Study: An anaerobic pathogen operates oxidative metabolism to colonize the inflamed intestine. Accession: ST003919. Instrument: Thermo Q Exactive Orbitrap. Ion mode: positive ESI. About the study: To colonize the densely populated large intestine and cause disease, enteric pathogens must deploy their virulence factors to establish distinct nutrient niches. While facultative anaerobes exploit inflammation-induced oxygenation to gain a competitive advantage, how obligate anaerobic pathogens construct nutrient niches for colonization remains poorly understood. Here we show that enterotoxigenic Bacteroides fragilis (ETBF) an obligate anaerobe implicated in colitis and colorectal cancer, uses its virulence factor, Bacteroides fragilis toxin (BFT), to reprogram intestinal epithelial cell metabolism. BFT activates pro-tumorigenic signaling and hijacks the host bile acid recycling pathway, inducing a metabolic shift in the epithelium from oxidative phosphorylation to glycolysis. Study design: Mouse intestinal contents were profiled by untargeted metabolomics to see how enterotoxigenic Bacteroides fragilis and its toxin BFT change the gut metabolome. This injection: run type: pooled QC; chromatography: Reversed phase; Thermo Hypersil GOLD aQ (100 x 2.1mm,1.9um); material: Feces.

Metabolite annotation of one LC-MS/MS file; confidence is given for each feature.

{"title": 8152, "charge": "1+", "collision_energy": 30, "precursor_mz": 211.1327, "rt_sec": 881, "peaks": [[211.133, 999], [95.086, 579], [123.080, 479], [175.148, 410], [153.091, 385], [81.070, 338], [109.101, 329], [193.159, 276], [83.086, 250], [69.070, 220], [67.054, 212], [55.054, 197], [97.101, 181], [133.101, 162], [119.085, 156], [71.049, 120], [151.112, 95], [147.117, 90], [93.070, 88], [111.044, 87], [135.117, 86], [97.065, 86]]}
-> Ion formula C12H19O3+; adduct and structure open. (p = 0.98).
Annotated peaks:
55.054 = C4H7+
67.054 = C5H7+
69.070 = C5H9+
71.049 = C4H7O+
81.070 = C6H9+
83.086 = C6H11+
93.070 = C7H9+
95.086 = C7H11+
97.065 = C6H9O+
97.101 = C7H13+
109.101 = C8H13+
111.044 = C6H7O2+
119.085 = C9H11+
123.080 = C8H11O+
133.101 = C10H13+
135.117 = C10H15+
147.117 = C11H15+
151.112 = C10H15O+
153.091 = C9H13O2+
211.133 = precursor

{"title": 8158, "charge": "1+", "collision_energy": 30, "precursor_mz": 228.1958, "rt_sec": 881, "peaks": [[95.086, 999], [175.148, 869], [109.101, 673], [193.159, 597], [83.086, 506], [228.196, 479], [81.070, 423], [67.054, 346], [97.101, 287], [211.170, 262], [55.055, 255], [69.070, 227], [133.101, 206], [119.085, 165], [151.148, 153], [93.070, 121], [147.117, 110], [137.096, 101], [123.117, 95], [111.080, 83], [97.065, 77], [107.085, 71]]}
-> Ion formula C13H26NO2+; adduct and structure open. (p = 1.00).
Annotated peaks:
55.055 = C4H7+
67.054 = C5H7+
69.070 = C5H9+
81.070 = C6H9+
83.086 = C6H11+
93.070 = C7H9+
95.086 = C7H11+
97.065 = C6H9O+
97.101 = C7H13+
107.085 = C8H11+
109.101 = C8H13+
111.080 = C7H11O+
119.085 = C9H11+
123.117 = C9H15+
133.101 = C10H13+
147.117 = C11H15+
151.148 = C11H19+
175.148 = C13H19+
193.159 = C13H21O+
211.170 = C13H23O2+
228.196 = precursor

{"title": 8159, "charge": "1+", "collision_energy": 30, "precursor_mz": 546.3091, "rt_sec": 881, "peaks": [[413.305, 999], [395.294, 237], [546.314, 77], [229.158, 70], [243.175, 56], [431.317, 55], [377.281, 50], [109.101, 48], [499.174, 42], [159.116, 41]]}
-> No annotation.

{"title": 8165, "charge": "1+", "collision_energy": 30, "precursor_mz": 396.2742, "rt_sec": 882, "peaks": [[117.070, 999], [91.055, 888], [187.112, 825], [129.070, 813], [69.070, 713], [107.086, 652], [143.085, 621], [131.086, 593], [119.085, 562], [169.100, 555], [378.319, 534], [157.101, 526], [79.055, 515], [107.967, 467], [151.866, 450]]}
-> Ion formula C22H38NO5+; adduct and structure open. (p = 0.98).
Annotated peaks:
69.070 = C5H9+
79.055 = C6H7+
91.055 = C7H7+
107.086 = C8H11+
117.070 = C9H9+
119.085 = C9H11+
129.070 = C10H9+
131.086 = C10H11+
143.085 = C11H11+
157.101 = C12H13+
187.112 = C13H15O+
Ranked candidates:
14% 7-F4t-NeuroP, CCC=CCC=CCC1C(O)CC(O)C1C=CC(O)CC=CCCC(=O)O as [M+NH4]+
10% Prostaglandin E2 Ethanolamide, CCCCCC(O)C=CC1C(O)CC(=O)C1CC=CCCCC(=O)NCCO as [M+H]+
6% 17-F4-NeuroP, CCC=CCC(O)C=CC1C(O)CC(O)C1CC=CCC=CCCC(=O)O as [M+NH4]+
70% other

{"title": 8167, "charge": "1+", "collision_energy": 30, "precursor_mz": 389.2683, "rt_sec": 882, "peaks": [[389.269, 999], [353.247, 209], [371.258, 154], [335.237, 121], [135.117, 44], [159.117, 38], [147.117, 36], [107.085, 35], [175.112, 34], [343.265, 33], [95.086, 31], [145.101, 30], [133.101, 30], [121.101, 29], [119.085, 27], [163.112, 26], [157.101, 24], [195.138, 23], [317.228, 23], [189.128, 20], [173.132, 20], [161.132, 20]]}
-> Ion formula C24H37O4+; adduct and structure open. Likely class: Steroids and steroid derivatives. (p = 1.00).
Annotated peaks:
95.086 = C7H11+
107.085 = C8H11+
119.085 = C9H11+
121.101 = C9H13+
133.101 = C10H13+
135.117 = C10H15+
145.101 = C11H13+
147.117 = C11H15+
157.101 = C12H13+
159.117 = C12H15+
161.132 = C12H17+
163.112 = C11H15O+
173.132 = C13H17+
175.112 = C12H15O+
189.128 = C13H17O+
195.138 = C12H19O2+
317.228 = C24H29+
335.237 = C24H31O+
353.247 = C24H33O2+
371.258 = C24H35O3+
389.269 = precursor

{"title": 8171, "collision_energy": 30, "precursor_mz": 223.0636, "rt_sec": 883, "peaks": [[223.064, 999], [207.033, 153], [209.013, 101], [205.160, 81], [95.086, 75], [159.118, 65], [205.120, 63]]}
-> No confident match or formula.

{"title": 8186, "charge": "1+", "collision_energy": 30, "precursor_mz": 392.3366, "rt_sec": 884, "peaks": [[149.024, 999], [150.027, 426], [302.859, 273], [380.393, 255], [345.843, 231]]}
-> Unknown.

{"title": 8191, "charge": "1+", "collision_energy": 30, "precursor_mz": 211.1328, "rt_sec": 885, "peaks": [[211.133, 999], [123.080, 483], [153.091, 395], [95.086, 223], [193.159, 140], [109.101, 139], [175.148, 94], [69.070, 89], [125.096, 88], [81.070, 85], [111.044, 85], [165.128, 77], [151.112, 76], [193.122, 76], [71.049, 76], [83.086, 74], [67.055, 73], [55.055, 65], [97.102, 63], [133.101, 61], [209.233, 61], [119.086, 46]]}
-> Ion formula C12H19O3+; adduct and structure open. (p = 1.00).
Annotated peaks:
55.055 = C4H7+
67.055 = C5H7+
69.070 = C5H9+
71.049 = C4H7O+
81.070 = C6H9+
83.086 = C6H11+
95.086 = C7H11+
97.102 = C7H13+
109.101 = C8H13+
111.044 = C6H7O2+
119.086 = C9H11+
123.080 = C8H11O+
125.096 = C8H13O+
133.101 = C10H13+
151.112 = C10H15O+
153.091 = C9H13O2+
165.128 = C11H17O+
193.122 = C12H17O2+
211.133 = precursor

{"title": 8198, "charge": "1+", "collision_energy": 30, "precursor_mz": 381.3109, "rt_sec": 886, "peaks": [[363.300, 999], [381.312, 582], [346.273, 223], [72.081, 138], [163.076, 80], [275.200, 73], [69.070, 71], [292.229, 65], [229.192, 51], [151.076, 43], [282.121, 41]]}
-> C22H41N2O3+; most likely C22H40N2O3 as [M+H]+. No structure assigned. (p = 0.92).
Annotated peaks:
69.070 = C5H9+
72.081 = C4H10N+
151.076 = C9H11O2+
163.076 = C10H11O2+
363.300 = C22H39N2O2+
381.312 = precursor

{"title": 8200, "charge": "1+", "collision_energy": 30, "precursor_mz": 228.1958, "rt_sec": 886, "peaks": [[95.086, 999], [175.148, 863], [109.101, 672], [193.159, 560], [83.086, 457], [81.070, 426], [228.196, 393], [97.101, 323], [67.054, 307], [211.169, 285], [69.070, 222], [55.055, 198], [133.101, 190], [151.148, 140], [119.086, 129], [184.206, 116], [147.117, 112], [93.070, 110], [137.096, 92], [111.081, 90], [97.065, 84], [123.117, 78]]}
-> Ion formula C13H26NO2+; adduct and structure open. (p = 1.00).
Annotated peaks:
55.055 = C4H7+
67.054 = C5H7+
69.070 = C5H9+
81.070 = C6H9+
83.086 = C6H11+
93.070 = C7H9+
95.086 = C7H11+
97.065 = C6H9O+
97.101 = C7H13+
109.101 = C8H13+
111.081 = C7H11O+
119.086 = C9H11+
123.117 = C9H15+
133.101 = C10H13+
147.117 = C11H15+
151.148 = C11H19+
175.148 = C13H19+
184.206 = C12H26N+
193.159 = C13H21O+
211.169 = C13H23O2+
228.196 = precursor

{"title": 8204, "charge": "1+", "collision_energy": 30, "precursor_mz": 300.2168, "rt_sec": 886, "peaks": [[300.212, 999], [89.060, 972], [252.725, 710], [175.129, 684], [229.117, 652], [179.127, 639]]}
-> Not annotated.

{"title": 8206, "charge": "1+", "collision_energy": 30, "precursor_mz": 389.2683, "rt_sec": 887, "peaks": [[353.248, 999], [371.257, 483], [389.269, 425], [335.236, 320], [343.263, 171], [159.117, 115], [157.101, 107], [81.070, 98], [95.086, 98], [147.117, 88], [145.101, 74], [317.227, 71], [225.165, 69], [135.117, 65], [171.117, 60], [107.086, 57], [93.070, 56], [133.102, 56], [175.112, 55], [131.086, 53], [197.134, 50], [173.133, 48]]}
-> Ion formula C24H37O4+; adduct and structure open. (p = 1.00).
Annotated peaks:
81.070 = C6H9+
93.070 = C7H9+
95.086 = C7H11+
107.086 = C8H11+
131.086 = C10H11+
133.102 = C10H13+
135.117 = C10H15+
145.101 = C11H13+
147.117 = C11H15+
157.101 = C12H13+
159.117 = C12H15+
171.117 = C13H15+
173.133 = C13H17+
175.112 = C12H15O+
225.165 = C17H21+
317.227 = C24H29+
335.236 = C24H31O+
343.263 = C23H35O2+
353.248 = C24H33O2+
371.257 = C24H35O3+
389.269 = precursor

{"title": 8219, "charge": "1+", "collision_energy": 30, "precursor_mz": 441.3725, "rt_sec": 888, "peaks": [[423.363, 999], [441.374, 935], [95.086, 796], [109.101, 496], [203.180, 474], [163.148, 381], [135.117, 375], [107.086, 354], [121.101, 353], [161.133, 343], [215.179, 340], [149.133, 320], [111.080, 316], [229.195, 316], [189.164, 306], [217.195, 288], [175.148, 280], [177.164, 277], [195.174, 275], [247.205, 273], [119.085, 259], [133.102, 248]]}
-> Ion formula C30H49O2+; adduct and structure open. Likely class: Prenol lipids. (p = 1.00).
Annotated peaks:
95.086 = C7H11+
107.086 = C8H11+
109.101 = C8H13+
111.080 = C7H11O+
119.085 = C9H11+
121.101 = C9H13+
133.102 = C10H13+
135.117 = C10H15+
149.133 = C11H17+
161.133 = C12H17+
163.148 = C12H19+
175.148 = C13H19+
177.164 = C13H21+
189.164 = C14H21+
195.174 = C13H23O+
203.180 = C15H23+
215.179 = C16H23+
217.195 = C16H25+
229.195 = C17H25+
247.205 = C17H27O+
423.363 = C30H47O+
441.374 = precursor

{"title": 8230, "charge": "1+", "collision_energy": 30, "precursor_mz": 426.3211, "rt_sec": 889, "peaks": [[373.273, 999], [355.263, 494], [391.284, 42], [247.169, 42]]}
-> Putatively cholic acid (C24H40O5, [M+NH4]+): C(C)(CCC(=O)O)C1CCC2C3C(O)CC4CC(O)CCC4(C)C3CC(O)C12C.
Annotated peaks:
355.263 = C24H35O2+
373.273 = C24H37O3+
391.284 = C24H39O4+

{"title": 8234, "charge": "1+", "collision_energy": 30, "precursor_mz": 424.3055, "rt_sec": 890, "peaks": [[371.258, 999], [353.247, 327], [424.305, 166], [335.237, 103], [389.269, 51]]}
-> Ion formula C24H42NO5+; adduct and structure open. (p = 1.00).
Annotated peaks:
335.237 = C24H31O+
353.247 = C24H33O2+
371.258 = C24H35O3+
389.269 = C24H37O4+
424.305 = precursor

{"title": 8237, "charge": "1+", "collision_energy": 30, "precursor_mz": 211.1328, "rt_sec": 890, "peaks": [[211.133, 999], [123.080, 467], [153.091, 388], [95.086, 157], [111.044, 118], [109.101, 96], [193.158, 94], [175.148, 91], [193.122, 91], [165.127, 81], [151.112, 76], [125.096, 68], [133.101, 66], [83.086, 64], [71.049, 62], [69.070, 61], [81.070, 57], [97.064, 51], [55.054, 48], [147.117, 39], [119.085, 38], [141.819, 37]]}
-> Ion formula C12H19O3+; adduct and structure open. (p = 1.00).
Annotated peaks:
55.054 = C4H7+
69.070 = C5H9+
71.049 = C4H7O+
81.070 = C6H9+
83.086 = C6H11+
95.086 = C7H11+
97.064 = C6H9O+
109.101 = C8H13+
111.044 = C6H7O2+
119.085 = C9H11+
123.080 = C8H11O+
125.096 = C8H13O+
133.101 = C10H13+
147.117 = C11H15+
151.112 = C10H15O+
153.091 = C9H13O2+
165.127 = C11H17O+
193.122 = C12H17O2+
211.133 = precursor

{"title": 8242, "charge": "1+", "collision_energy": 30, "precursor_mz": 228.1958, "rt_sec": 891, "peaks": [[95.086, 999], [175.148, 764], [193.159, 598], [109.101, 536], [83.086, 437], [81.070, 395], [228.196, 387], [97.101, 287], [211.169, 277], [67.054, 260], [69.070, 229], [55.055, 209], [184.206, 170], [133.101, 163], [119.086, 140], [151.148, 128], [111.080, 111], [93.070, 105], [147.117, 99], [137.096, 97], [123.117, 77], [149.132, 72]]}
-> Ion formula C13H26NO2+; adduct and structure open. (p = 1.00).
Annotated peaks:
55.055 = C4H7+
67.054 = C5H7+
69.070 = C5H9+
81.070 = C6H9+
83.086 = C6H11+
93.070 = C7H9+
95.086 = C7H11+
97.101 = C7H13+
109.101 = C8H13+
111.080 = C7H11O+
119.086 = C9H11+
123.117 = C9H15+
133.101 = C10H13+
147.117 = C11H15+
149.132 = C11H17+
151.148 = C11H19+
175.148 = C13H19+
184.206 = C12H26N+
193.159 = C13H21O+
211.169 = C13H23O2+
228.196 = precursor

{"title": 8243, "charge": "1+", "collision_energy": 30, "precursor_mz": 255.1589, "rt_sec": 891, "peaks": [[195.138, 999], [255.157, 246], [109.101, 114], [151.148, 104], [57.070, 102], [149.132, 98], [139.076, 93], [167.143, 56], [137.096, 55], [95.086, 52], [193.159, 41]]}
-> Ion formula C14H23O4+; adduct and structure open. (p = 0.99).
Annotated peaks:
57.070 = C4H9+
95.086 = C7H11+
109.101 = C8H13+
137.096 = C9H13O+
139.076 = C8H11O2+
149.132 = C11H17+
151.148 = C11H19+
167.143 = C11H19O+
193.159 = C13H21O+
195.138 = C12H19O2+
255.157 = precursor

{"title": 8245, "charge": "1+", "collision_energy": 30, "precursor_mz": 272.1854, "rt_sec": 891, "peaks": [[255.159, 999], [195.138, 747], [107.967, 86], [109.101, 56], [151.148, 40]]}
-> Ion formula C14H26NO4+; adduct and structure open. (p = 1.00).
Annotated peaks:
109.101 = C8H13+
151.148 = C11H19+
195.138 = C12H19O2+
255.159 = C14H23O4+

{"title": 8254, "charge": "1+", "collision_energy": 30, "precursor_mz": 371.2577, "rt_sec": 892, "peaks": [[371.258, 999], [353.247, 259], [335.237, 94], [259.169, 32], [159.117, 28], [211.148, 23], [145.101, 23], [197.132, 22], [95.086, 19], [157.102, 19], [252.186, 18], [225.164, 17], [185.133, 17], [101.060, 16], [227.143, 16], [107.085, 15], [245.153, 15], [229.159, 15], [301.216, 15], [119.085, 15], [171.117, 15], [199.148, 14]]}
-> Ion formula C24H35O3+; adduct and structure open. May be an in-source fragment. (p = 1.00).
Annotated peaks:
95.086 = C7H11+
101.060 = C5H9O2+
107.085 = C8H11+
119.085 = C9H11+
145.101 = C11H13+
157.102 = C12H13+
159.117 = C12H15+
171.117 = C13H15+
185.133 = C14H17+
197.132 = C15H17+
199.148 = C15H19+
211.148 = C16H19+
225.164 = C17H21+
227.143 = C16H19O+
229.159 = C16H21O+
245.153 = C16H21O2+
259.169 = C17H23O2+
301.216 = C20H29O2+
335.237 = C24H31O+
353.247 = C24H33O2+
371.258 = precursor

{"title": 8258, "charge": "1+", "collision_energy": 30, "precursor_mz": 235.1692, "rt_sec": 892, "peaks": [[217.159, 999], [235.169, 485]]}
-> Ion formula C15H23O2+; adduct and structure open. (p = 0.99).
Annotated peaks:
217.159 = C15H21O+
235.169 = precursor
Ranked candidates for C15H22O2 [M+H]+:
6% CCC1CC(=O)CC2=CCC3CC21OC3(C)C
4% C=CC12CCC(C1)C(C)(C)C(=O)C21CCCO1
90% other

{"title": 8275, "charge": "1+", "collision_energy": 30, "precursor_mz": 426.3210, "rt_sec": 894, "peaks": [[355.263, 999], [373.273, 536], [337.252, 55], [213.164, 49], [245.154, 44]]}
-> [M+NH4]+, C24H40O5, CC(CCC(=O)O)C1CCC2C3C(O)CC4CC(O)CCC4(C)C3CC(O)C12C, cholic acid [level 2] Stereochemistry is not determined.
Annotated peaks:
213.164 = C16H21+
337.252 = C24H33O+
355.263 = C24H35O2+
373.273 = C24H37O3+

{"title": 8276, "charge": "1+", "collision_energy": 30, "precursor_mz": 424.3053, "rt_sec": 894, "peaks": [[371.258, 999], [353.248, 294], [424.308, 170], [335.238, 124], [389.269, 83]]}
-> Ion formula C24H42NO5+; adduct and structure open. (p = 1.00).
Annotated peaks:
335.238 = C24H31O+
353.248 = C24H33O2+
371.258 = C24H35O3+
389.269 = C24H37O4+
424.308 = precursor

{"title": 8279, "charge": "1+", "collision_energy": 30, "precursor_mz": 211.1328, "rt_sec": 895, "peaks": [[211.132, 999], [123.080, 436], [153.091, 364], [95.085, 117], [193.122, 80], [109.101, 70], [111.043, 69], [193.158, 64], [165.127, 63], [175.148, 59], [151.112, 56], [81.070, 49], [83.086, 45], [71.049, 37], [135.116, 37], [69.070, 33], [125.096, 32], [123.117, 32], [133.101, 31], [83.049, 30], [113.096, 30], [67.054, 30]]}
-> Ion formula C12H19O3+; adduct and structure open. (p = 1.00).
Annotated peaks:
67.054 = C5H7+
69.070 = C5H9+
71.049 = C4H7O+
81.070 = C6H9+
83.049 = C5H7O+
83.086 = C6H11+
95.085 = C7H11+
109.101 = C8H13+
111.043 = C6H7O2+
113.096 = C7H13O+
123.080 = C8H11O+
123.117 = C9H15+
125.096 = C8H13O+
133.101 = C10H13+
135.116 = C10H15+
151.112 = C10H15O+
153.091 = C9H13O2+
165.127 = C11H17O+
193.122 = C12H17O2+
211.132 = precursor

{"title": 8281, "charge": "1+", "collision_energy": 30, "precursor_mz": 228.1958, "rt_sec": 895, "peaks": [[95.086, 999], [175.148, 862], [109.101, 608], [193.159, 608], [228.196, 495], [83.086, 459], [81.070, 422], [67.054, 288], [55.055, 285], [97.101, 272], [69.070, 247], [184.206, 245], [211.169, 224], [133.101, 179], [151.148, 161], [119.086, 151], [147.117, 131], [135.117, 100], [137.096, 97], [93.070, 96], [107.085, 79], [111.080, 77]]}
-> Ion formula C13H26NO2+; adduct and structure open. (p = 1.00).
Annotated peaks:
55.055 = C4H7+
67.054 = C5H7+
69.070 = C5H9+
81.070 = C6H9+
83.086 = C6H11+
93.070 = C7H9+
95.086 = C7H11+
97.101 = C7H13+
107.085 = C8H11+
109.101 = C8H13+
111.080 = C7H11O+
119.086 = C9H11+
133.101 = C10H13+
135.117 = C10H15+
147.117 = C11H15+
151.148 = C11H19+
175.148 = C13H19+
184.206 = C12H26N+
193.159 = C13H21O+
211.169 = C13H23O2+
228.196 = precursor
